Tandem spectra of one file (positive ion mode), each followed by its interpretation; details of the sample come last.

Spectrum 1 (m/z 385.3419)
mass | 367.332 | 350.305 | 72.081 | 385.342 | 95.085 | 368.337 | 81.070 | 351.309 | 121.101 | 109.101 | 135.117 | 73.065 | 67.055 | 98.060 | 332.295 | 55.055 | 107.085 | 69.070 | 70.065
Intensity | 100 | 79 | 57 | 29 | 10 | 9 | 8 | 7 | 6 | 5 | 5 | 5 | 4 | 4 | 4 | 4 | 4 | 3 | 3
annotation | C22H43N2O2+ loss of H2O | C22H40NO2+ loss of H2O + NH3 | C4H10N+ | C22H45N2O3+ precursor | C7H11+ | - | C6H9+ | - | - | C8H13+ | C10H15+ | C4H9O+ | C5H7+ | C5H8NO+ | C22H38NO+ loss of 2 H2O + NH3 | - | - | - | -
ID: Likely formula C22H44N2O3 ([M+H]+, ion C22H45N2O3+). Estimated probability 0.98. Eluted at 5.4 min.

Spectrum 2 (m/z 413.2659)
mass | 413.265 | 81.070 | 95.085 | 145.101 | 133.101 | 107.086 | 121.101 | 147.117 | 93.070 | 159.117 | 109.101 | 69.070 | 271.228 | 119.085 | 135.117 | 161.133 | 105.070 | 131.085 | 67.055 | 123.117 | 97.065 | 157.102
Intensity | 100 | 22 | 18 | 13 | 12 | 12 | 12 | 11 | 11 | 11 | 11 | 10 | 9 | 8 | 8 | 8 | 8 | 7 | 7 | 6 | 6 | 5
annotation | C24H38NaO4+ precursor | C6H9+ | C7H11+ | C11H13+ | - | C8H11+ | - | C11H15+ | C7H9+ | C12H15+ | C8H13+ | C5H9+ | - | C9H11+ | C10H15+ | C12H17+ | C8H9+ | C10H11+ | C5H7+ | C9H15+ | C6H9O+ | C12H13+
ID: Likely formula C24H38O4 ([M+Na]+, ion C24H38NaO4+). Estimated probability 0.96. Eluted at 5.2 min.
Candidates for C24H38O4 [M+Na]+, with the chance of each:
3a,7k-chenodeoxy-cholic-acid, CC(CCC(=O)O)C1CCC2C3C(=O)CC4CC(O)CCC4(C)C3CCC12C 0.13
CC(CCC(=O)O)C1CCC2C3CC(=O)C4CC(O)CCC4(C)C3CCC12C 0.07
none of these 0.80

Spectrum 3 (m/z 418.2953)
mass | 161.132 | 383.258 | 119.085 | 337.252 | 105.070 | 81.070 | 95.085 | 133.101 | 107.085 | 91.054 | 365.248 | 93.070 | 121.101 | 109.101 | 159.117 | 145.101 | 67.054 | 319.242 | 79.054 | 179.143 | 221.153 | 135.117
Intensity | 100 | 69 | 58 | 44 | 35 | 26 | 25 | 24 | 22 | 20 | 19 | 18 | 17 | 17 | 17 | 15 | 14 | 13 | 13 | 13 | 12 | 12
annotation | C12H17+ | C25H35O3+ loss of H2O + NH3 | C9H11+ | C24H33O+ loss of CH7NO3 | C8H9+ | C6H9+ | C7H11+ | - | C8H11+ | C7H7+ | C25H33O2+ loss of 2 H2O + NH3 | C7H9+ | - | C8H13+ | C12H15+ | C11H13+ | C5H7+ | C24H31+ loss of CH9NO4 | C6H7+ | C12H19O+ | C14H21O2+ | C10H15+
ID: Composition C25H40NO4+; not identified further. Estimated probability 0.98. Eluted at 5.7 min.

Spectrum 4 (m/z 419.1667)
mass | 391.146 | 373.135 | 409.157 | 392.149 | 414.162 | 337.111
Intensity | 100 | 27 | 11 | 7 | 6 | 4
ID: No annotation. Eluted at 5.2 min.

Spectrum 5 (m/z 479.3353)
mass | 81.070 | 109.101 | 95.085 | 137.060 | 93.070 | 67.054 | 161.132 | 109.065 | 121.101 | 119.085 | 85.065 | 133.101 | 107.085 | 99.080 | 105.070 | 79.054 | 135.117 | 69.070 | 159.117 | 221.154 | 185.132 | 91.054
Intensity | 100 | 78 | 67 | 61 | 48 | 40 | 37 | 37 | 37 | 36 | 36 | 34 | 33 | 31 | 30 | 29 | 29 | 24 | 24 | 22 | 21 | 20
annotation | C6H9+ | C8H13+ | C7H11+ | C8H9O2+ | C7H9+ | C5H7+ | C12H17+ | C7H9O+ | - | C9H11+ | C5H9O+ | - | C8H11+ | C6H11O+ | C8H9+ | C6H7+ | C10H15+ | C5H9+ | C12H15+ | C14H21O2+ | C14H17+ | C7H7+
ID: Likely formula C28H46O6 ([M+H]+, ion C28H47O6+). Estimated probability 0.83. Eluted at 5.3 min.

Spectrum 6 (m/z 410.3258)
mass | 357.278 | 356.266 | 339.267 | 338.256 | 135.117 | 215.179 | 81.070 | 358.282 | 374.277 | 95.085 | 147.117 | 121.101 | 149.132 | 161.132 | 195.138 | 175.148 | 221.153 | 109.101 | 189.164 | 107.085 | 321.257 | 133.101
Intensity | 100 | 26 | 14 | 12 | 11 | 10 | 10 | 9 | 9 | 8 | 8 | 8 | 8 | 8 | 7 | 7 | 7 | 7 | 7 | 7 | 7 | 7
annotation | C24H37O2+ loss of 2 H2O + NH3 | - | C24H35O+ loss of H9NO3 | - | C10H15+ | C16H23+ | C6H9+ | - | - | C7H11+ | C11H15+ | - | C11H17+ | C12H17+ | C12H19O2+ | C13H19+ | C14H21O2+ | C8H13+ | C14H21+ | C8H11+ | C24H33+ loss of H11NO4 | -
ID: C24H40O4, [M+NH4]+: Deoxycholic acid or an isomer (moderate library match). CC(CCC(=O)O)C1CCC2C3CCC4CC(O)CCC4(C)C3CC(O)C12C The isomer ChenoDeoxyCholic acid (CC(CCC(=O)O)C1CCC2C3C(O)CC4CC(O)CCC4(C)C3CCC12C) fits about as well. Eluted at 5.7 min.

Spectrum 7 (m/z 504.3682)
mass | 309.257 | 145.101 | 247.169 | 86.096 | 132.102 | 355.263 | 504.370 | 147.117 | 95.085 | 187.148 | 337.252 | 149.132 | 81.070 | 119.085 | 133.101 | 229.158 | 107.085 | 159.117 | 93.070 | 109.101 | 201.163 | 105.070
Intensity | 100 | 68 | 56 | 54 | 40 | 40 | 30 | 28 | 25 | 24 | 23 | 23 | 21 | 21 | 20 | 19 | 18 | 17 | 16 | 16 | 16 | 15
annotation | C23H33+ | C11H13+ | C16H23O2+ | C5H12N+ | C6H14NO2+ | C24H35O2+ | C30H50NO5+ precursor | C11H15+ | C7H11+ | C14H19+ | - | C11H17+ | C6H9+ | C9H11+ | - | C16H21O+ | C8H11+ | C12H15+ | C7H9+ | C8H13+ | C15H21+ | C8H9+
ID: Composition C30H50NO5+; not identified further. Class: Steroids and steroid derivatives. Estimated probability 1.00. Eluted at 5.6 min.

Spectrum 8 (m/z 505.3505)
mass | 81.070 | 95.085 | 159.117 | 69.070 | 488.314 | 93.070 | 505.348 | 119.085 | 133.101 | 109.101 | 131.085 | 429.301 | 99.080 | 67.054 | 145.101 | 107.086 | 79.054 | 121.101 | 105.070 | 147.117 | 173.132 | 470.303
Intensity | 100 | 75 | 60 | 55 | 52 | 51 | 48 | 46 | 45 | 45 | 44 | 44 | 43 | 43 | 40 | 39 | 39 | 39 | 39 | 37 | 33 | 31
annotation | C6H9+ | C7H11+ | C12H15+ | C5H9+ | - | C7H9+ | C30H49O6+ precursor | C9H11+ | - | C8H13+ | C10H11+ | C27H41O4+ loss of C3H8O2 | C6H11O+ | C5H7+ | C11H13+ | C8H11+ | C6H7+ | - | C8H9+ | C11H15+ | C13H17+ | -
ID: Composition C30H49O6+; not identified further. Estimated probability 1.00. Eluted at 5.3 min.

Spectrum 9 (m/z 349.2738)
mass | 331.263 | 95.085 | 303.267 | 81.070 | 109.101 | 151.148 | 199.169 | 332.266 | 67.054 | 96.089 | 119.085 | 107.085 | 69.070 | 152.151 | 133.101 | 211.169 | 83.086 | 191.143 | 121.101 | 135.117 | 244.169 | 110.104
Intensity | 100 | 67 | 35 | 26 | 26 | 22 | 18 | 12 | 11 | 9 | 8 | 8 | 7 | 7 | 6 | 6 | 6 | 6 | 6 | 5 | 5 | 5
annotation | C22H35O2+ loss of H2O | C7H11+ | C21H35O+ loss of CH2O2 | C6H9+ | C8H13+ | C11H19+ | C12H23O2+ | - | C5H7+ | - | C9H11+ | C8H11+ | C5H9+ | - | - | C13H23O2+ | C6H11+ | C13H19O+ | - | C10H15+ | - | -
ID: Composition C22H37O3+; not identified further. Estimated probability 1.00. Eluted at 5.9 min.

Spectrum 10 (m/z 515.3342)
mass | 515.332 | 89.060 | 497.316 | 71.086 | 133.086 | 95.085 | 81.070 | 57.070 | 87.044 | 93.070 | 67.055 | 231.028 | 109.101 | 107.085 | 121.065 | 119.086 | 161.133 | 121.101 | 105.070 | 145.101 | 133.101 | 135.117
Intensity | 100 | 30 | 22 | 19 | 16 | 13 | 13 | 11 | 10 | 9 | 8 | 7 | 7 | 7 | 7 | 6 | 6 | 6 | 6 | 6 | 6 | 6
annotation | C29H48NaO6+ precursor | - | - | C5H11+ | - | C7H11+ | C6H9+ | C4H9+ | C4H7O2+ | C7H9+ | C5H7+ | - | C8H13+ | C8H11+ | C8H9O+ | C9H11+ | C12H17+ | - | C8H9+ | C11H13+ | - | C10H15+
ID: Likely formula C29H48O6 ([M+Na]+, ion C29H48NaO6+). Estimated probability 0.92. Eluted at 6.3 min.

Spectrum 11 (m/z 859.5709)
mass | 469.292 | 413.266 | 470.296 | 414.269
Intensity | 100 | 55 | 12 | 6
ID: No annotation. Eluted at 5.2 min.

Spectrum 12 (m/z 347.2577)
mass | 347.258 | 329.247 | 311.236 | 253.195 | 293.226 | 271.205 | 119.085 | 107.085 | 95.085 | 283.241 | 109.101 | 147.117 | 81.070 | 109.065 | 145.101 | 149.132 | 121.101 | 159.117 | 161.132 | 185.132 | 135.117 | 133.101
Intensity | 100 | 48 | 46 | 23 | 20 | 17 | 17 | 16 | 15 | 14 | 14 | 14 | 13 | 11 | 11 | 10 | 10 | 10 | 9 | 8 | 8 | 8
annotation | C22H35O3+ precursor | C22H33O2+ loss of H2O | C22H31O+ loss of 2 H2O | C19H25+ loss of C3H10O3 | C22H29+ loss of 3 H2O | C19H27O+ loss of C3H8O2 | C9H11+ | C8H11+ | C7H11+ | C21H31+ loss of CH2O2 + H2O | C8H13+ | C11H15+ | C6H9+ | C7H9O+ | C11H13+ | C11H17+ | - | C12H15+ | C12H17+ | C14H17+ | C10H15+ | -
ID: Composition C22H35O3+; not identified further. Estimated probability 1.00. Eluted at 5.5 min.

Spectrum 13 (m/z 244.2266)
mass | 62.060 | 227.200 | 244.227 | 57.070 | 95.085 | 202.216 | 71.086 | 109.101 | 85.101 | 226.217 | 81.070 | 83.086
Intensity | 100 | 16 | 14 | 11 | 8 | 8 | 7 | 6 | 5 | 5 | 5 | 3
annotation | C2H8NO+ | C14H27O2+ loss of NH3 | C14H30NO2+ precursor | C4H9+ | C7H11+ | - | C5H11+ | C8H13+ | C6H13+ | C14H28NO+ loss of H2O | C6H9+ | C6H11+
ID: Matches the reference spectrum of N-lauroylethanolamine. Formula C14H29NO2, ion [M+H]+, structure CCCCCCCCCCCC(=O)NCCO. Branching and double-bond position are not determined by this spectrum. Eluted at 5.6 min.

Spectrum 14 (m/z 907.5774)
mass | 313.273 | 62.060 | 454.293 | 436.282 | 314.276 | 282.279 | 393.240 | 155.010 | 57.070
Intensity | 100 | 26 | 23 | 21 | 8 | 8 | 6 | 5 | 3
annotation | C19H37O3+ | C2H8NO+ | - | C21H43NO6P+ | - | C18H36NO+ | - | C3H8O5P+ | -
ID: Composition C42H89N2O14P2+; not identified further. Estimated probability 0.99. Eluted at 6.2 min.

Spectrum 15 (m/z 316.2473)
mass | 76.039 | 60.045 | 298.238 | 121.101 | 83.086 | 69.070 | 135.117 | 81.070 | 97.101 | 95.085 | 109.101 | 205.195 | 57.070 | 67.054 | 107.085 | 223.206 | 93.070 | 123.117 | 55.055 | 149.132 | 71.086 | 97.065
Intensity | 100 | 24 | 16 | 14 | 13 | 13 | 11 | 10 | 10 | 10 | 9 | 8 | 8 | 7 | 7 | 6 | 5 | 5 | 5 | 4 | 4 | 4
annotation | C2H6NO2+ | - | C17H32NO3+ loss of H2O | - | C6H11+ | C5H9+ | C10H15+ | C6H9+ | C7H13+ | C7H11+ | C8H13+ | C15H25+ | C4H9+ | C5H7+ | C8H11+ | C15H27O+ loss of C2H7NO3 | C7H9+ | C9H15+ | C4H7+ | C11H17+ | C5H11+ | C6H9O+
ID: Level 3: related to the [M+H]+ ion of 3-hydroxyhexadecanoyl glycine, CCCCCCCCCCCCCC(O)CC(=O)NCC(=O)O, with -CH2 (-14.0157 Da). Ion C17H34NO4+, neutral C17H33NO4. Reads as one CH2 fewer (demethylated form or lower homolog). Eluted at 6.1 min.

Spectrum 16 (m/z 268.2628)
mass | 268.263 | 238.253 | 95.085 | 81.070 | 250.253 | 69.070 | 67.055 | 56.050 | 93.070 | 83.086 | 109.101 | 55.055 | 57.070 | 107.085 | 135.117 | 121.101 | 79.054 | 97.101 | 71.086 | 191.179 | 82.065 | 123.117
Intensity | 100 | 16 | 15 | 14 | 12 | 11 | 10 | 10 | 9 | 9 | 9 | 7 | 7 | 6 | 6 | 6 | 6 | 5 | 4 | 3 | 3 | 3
annotation | C17H34NO+ precursor | C16H32N+ loss of CH2O | C7H11+ | C6H9+ | C17H32N+ loss of H2O | C5H9+ | C5H7+ | C3H6N+ | C7H9+ | C6H11+ | C8H13+ | C4H7+ | C4H9+ | C8H11+ | C10H15+ | - | C6H7+ | C7H13+ | C5H11+ | C14H23+ loss of C3H11NO | C5H8N+ | C9H15+
ID: Composition C17H34NO+; not identified further. Estimated probability 1.00. Eluted at 6.1 min.

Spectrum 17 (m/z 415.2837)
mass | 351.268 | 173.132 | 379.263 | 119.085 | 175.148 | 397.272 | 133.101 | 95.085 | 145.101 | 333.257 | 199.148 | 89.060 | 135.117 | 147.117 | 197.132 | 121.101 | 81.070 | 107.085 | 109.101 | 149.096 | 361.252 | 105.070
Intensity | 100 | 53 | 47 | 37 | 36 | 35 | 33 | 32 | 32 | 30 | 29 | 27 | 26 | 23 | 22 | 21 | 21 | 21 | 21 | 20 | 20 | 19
annotation | C25H35O+ loss of CH2O2 + H2O | C13H17+ | C26H35O2+ loss of 2 H2O | C9H11+ | C13H19+ | C26H37O3+ loss of H2O | - | C7H11+ | C11H13+ | C25H33+ loss of CH6O4 | C15H19+ | - | C10H15+ | C11H15+ | C15H17+ | - | C6H9+ | C8H11+ | C8H13+ | - | C26H33O+ loss of 3 H2O | C8H9+
ID: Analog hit: Gitoxigenin | CC12CCC(O)CC1CCC1C2CCC2(C)C(C3=CC(=O)OC3)C(O)CC12O | [M+H-H2O]+ | delta +42.0470 | +C3H6. Ion formula C26H39O4+. Treat the relationship as a lead only. Eluted at 5.8 min.

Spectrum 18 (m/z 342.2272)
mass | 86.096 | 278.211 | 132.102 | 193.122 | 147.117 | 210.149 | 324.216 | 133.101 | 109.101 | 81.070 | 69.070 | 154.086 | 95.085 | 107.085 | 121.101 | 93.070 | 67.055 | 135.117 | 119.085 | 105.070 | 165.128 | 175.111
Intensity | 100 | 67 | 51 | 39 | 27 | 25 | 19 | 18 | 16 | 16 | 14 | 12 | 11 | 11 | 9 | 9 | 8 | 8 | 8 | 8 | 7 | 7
annotation | C5H12N+ | C17H28NO2+ loss of CH2O2 + H2O | C6H14NO2+ | C12H17O2+ | C11H15+ | C12H20NO2+ | C18H30NO4+ loss of H2O | - | C8H13+ | C6H9+ | C5H9+ | - | C7H11+ | C8H11+ | - | C7H9+ | C5H7+ | - | C9H11+ | C8H9+ | C11H17O+ | C12H15O+
ID: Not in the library, but it fragments like JA-L-Ile (CCC=CCC1C(=O)CCC1CC(=O)NC(C(=O)O)C(C)CC) offset by +18.0106 = +H2O. That gives C18H32NO5+. Treat the relationship as a lead only. Eluted at 5.2 min.

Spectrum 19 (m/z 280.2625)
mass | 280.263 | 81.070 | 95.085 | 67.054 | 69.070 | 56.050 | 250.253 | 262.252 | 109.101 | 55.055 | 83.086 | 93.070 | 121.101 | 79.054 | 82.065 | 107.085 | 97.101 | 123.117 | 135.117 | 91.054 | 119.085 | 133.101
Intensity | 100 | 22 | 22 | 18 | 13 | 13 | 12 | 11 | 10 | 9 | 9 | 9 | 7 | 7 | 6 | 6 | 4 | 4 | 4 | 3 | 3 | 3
annotation | C18H34NO+ precursor | C6H9+ | C7H11+ | C5H7+ | C5H9+ | C3H6N+ | C17H32N+ loss of CH2O | C18H32N+ loss of H2O | C8H13+ | C4H7+ | C6H11+ | C7H9+ | - | C6H7+ | C5H8N+ | C8H11+ | C7H13+ | C9H15+ | C10H15+ | C7H7+ | C9H11+ | -
ID: Composition C18H34NO+; not identified further. Estimated probability 0.99. Eluted at 6.0 min.

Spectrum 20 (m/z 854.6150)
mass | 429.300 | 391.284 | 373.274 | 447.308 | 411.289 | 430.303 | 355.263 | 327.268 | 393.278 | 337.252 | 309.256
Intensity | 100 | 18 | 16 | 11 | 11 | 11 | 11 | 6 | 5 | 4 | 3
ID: No annotation. Eluted at 5.2 min.

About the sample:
Species: Homo sapiens
MS platform: Q Exactive
Study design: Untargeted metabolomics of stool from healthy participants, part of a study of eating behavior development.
Clinical group: healthy
Method: C18 RP-UHPLC, Q Exactive, positive mode
Extract: ethanol-water (9:1)
Material: stool
Data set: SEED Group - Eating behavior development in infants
Tags: Metabolomics
Repository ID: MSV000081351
